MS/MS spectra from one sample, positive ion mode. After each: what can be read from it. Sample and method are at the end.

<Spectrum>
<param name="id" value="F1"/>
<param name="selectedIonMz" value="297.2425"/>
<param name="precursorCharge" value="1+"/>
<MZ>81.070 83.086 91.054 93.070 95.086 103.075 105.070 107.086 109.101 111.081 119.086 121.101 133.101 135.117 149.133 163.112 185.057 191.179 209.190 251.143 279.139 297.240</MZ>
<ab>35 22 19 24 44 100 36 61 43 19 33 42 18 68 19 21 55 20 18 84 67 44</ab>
<annotation>"C6H9+" "C6H11+" "C7H7+" "C7H9+" "C7H11+" "C5H11O2+" "C8H9+" "C8H11+" "C8H13+" "C7H11O+" "C9H11+" "C9H13+" "C10H13+" "C10H15+" "C11H17+" "C11H15O+" "" "C14H23+" "C14H25O+ loss of C4H8O2" "" "" "C18H33O3+ precursor"</annotation>
</Spectrum>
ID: Composition C18H33O3+; not identified further. Estimated probability 1.00. RT = 587 s

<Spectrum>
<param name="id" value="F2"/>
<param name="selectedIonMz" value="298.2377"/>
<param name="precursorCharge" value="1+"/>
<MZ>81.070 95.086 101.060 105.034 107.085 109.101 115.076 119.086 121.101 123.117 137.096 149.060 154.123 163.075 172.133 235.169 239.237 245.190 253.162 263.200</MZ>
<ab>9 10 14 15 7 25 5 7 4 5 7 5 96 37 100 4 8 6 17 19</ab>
<annotation>"C6H9+" "C7H11+" "C5H9O2+" "C7H5O+" "C8H11+" "C8H13+" "C6H11O2+" "C9H11+" "C9H13+" "C9H15+" "C9H13O+" "C9H9O2+" "C9H16NO+" "C10H11O2+" "C9H18NO2+" "C15H23O2+ loss of C2H9NO" "C16H31O+ loss of CHNO2" "C17H25O+ loss of 2 H2O + NH3" "" "C17H27O2+ loss of H2O + NH3"</annotation>
</Spectrum>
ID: Composition C17H32NO3+; not identified further. Estimated probability 1.00. RT = 581 s

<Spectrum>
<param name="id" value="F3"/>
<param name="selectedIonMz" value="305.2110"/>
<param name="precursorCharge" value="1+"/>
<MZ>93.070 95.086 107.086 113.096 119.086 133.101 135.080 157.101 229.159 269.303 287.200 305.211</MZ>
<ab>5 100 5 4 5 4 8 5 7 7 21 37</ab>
<annotation>"C7H9+" "C7H11+" "C8H11+" "C7H13O+" "C9H11+" "C10H13+" "C9H11O+" "C12H13+" "C16H21O+ loss of C3H8O2" "" "C19H27O2+ loss of H2O" "C19H29O3+ precursor"</annotation>
</Spectrum>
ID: Level 3: related to the [M+H]+ ion of Isopetasol, CC(C)=C1CC2(C)C(=CC1=O)CCC(O)C2C, with +C4H6O (+70.0419 Da). That gives C19H28O3 ([M+H]+). The formula is firmer than the structure. RT = 570 s

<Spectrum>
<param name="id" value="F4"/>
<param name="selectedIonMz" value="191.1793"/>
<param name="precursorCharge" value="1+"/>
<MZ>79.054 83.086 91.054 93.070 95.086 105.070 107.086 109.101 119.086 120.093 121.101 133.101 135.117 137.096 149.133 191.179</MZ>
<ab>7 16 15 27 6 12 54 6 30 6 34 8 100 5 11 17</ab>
<annotation>"C6H7+" "C6H11+" "C7H7+" "C7H9+ loss of C7H14" "C7H11+ loss of C7H12" "C8H9+ loss of C6H14" "C8H11+ loss of C6H12" "C8H13+ loss of C6H10" "C9H11+ loss of C5H12" "" "C9H13+ loss of C5H10" "C10H13+ loss of C4H10" "C10H15+ loss of C4H8" "" "C11H17+ loss of C3H6" "C14H23+ precursor"</annotation>
</Spectrum>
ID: Composition C14H23+; not identified further. Estimated probability 1.00. RT = 586 s

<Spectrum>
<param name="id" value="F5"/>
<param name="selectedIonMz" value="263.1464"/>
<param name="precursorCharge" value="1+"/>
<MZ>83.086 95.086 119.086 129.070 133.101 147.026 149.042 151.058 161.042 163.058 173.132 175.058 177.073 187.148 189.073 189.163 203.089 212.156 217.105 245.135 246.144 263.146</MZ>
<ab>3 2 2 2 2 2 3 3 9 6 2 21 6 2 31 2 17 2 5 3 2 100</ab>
<annotation>"C6H11+" "C7H11+" "C9H11+" "C10H9+" "C10H13+" "C9H7S+" "C9H9S+" "C9H11S+" "C10H9S+" "C10H11S+" "C13H17+ loss of C3H6OS" "C11H11S+ loss of C5H12O" "C11H13S+ loss of C5H10O" "C14H19+ loss of C2H4OS" "C12H13S+ loss of C4H10O" "C14H21+ loss of C2H2OS" "C13H15S+ loss of C3H8O" "" "C14H17S+ loss of C2H6O" "C16H21S+ loss of H2O" "" "C16H23OS+ precursor"</annotation>
</Spectrum>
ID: Likely formula C16H22OS ([M+H]+, ion C16H23OS+). Estimated probability 0.81. RT = 588 s.
Structure candidates for C16H22OS [M+H]+, most likely first: CC1(C)CCCC2(C)c3ccccc3S(=O)CC12 (in silico) (0.11) | none of these (0.89)

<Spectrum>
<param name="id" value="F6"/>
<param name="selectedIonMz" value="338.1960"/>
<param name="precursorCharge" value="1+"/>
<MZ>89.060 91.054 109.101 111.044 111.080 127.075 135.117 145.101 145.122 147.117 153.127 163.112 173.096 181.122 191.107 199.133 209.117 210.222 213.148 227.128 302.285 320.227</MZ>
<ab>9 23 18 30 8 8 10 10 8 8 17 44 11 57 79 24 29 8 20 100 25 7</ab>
<annotation>"" "C7H7+" "C8H13+" "C6H7O2+" "C7H11O+" "C7H11O2+" "C10H15+" "C11H13+" "C8H17O2+" "C11H15+" "C10H17O+" "C11H15O+" "C12H13O+" "C11H17O2+" "C12H15O2+" "C11H19O3+" "C12H17O3+" "" "C12H21O3+" "C12H19O4+" "" ""</annotation>
</Spectrum>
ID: Likely formula C18H24O5 ([M+NH4]+, ion C18H28NO5+). Estimated probability 0.99. RT = 576 s

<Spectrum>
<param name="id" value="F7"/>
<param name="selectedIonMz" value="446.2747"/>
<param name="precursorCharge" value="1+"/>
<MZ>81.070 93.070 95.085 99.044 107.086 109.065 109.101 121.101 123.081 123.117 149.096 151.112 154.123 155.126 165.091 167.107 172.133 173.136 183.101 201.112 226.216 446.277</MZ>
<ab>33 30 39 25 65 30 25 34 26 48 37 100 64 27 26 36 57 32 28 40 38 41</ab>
<annotation>"C6H9+" "C7H9+" "C7H11+" "C5H7O2+" "C8H11+" "C7H9O+" "C8H13+" "C9H13+" "C8H11O+" "C9H15+" "C10H13O+" "C10H15O+" "C9H16NO+" "" "C10H13O2+" "C10H15O2+" "C9H18NO2+" "" "C10H15O3+" "C10H17O4+" "C14H28NO+" "C22H40NO8+ precursor"</annotation>
</Spectrum>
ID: Composition C22H40NO8+; not identified further. Estimated probability 1.00. RT = 577 s

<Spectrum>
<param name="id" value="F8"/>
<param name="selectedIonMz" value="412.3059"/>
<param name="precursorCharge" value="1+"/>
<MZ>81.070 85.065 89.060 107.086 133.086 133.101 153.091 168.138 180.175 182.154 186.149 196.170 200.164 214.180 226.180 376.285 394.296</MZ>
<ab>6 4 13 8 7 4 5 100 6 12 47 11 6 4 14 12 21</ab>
<annotation>"C6H9+" "C5H9O+" "" "C8H11+" "" "C10H13+" "C9H13O2+" "C10H18NO+" "C12H22N+" "C11H20NO+" "C10H20NO2+" "C12H22NO+" "C11H22NO2+" "C12H24NO2+" "C13H24NO2+" "C23H38NO3+ loss of 2 H2O" "C23H40NO4+ loss of H2O"</annotation>
</Spectrum>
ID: Likely formula C23H41NO5 ([M+H]+, ion C23H42NO5+). Estimated probability 0.96. RT = 581 s

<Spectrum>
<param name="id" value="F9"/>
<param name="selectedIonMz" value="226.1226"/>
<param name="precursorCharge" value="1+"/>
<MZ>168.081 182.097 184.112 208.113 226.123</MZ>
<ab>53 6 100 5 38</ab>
<annotation>"C12H10N+ loss of C3H6O" "C13H12N+ loss of C2H4O" "C13H14N+ loss of C2H2O" "C15H14N+ loss of H2O" "C15H16NO+ precursor"</annotation>
</Spectrum>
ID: Likely formula C15H15NO ([M+H]+, ion C15H16NO+). Estimated probability 0.87. RT = 572 s

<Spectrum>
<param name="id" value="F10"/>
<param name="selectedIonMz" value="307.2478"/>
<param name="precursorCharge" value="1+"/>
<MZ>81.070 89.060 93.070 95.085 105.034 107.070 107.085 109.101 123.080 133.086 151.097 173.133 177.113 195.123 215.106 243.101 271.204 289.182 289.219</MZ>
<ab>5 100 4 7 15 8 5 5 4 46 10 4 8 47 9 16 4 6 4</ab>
<annotation>"C6H9+" "C4H9O2+" "C7H9+" "C7H11+" "" "C4H11O3+" "C8H11+" "C8H13+" "C8H11O+" "C6H13O3+" "C6H15O4+" "" "C8H17O4+" "C8H19O5+" "" "" "" "" ""</annotation>
</Spectrum>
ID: Likely formula C16H34O5 ([M+H]+, ion C16H35O5+). Likely class: Organooxygen compounds. Estimated probability 0.99. RT = 579 s.
Structure candidates for C16H34O5 [M+H]+, most likely first: CCCCCCCCOCCOCCOCCOCCO (0.28) | none of these (0.72)

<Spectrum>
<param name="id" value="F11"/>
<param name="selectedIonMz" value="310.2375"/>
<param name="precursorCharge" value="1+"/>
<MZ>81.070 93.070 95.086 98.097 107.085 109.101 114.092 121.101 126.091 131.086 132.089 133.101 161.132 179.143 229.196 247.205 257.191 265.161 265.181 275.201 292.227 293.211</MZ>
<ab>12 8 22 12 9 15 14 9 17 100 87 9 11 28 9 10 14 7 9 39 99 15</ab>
<annotation>"C6H9+" "C7H9+" "C7H11+" "C6H12N+" "C8H11+" "C8H13+" "C6H12NO+" "C9H13+" "C7H12NO+" "C10H11+" "" "C10H13+" "C12H17+" "C12H19O+" "C17H25+ loss of CH7NO3" "C17H27O+ loss of CH5NO2" "C18H25O+ loss of 2 H2O + NH3" "" "" "C18H27O2+ loss of H2O + NH3" "C18H30NO2+ loss of H2O" "C18H29O3+ loss of NH3"</annotation>
</Spectrum>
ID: Composition C18H32NO3+; not identified further. Estimated probability 1.00. RT = 589 s

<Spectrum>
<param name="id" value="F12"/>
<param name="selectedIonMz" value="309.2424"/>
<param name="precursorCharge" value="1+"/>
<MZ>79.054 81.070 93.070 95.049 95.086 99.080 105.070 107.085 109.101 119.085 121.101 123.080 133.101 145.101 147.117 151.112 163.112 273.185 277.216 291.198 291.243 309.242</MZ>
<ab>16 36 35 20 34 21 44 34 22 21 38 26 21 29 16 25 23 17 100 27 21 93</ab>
<annotation>"C6H7+" "C6H9+" "C7H9+" "C6H7O+" "C7H11+" "C6H11O+" "C8H9+" "C8H11+" "C8H13+" "C9H11+" "C9H13+" "C8H11O+" "C10H13+" "C11H13+" "C11H15+" "C10H15O+" "C11H15O+" "" "C18H29O2+ loss of CH4O" "" "" "C19H33O3+ precursor"</annotation>
</Spectrum>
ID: Composition C19H33O3+; not identified further. Likely class: Fatty Acyls. Estimated probability 1.00. RT = 580 s

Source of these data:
Source given for the study: environmental samples
MS platform: Q Exactive
Study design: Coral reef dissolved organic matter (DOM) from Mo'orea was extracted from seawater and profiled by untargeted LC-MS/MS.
Method: Q Exactive LC-MS/MS, PPL extract
Material: seawater DOM (PPL extract)
Setting: coral reef, Mo'orea
Study: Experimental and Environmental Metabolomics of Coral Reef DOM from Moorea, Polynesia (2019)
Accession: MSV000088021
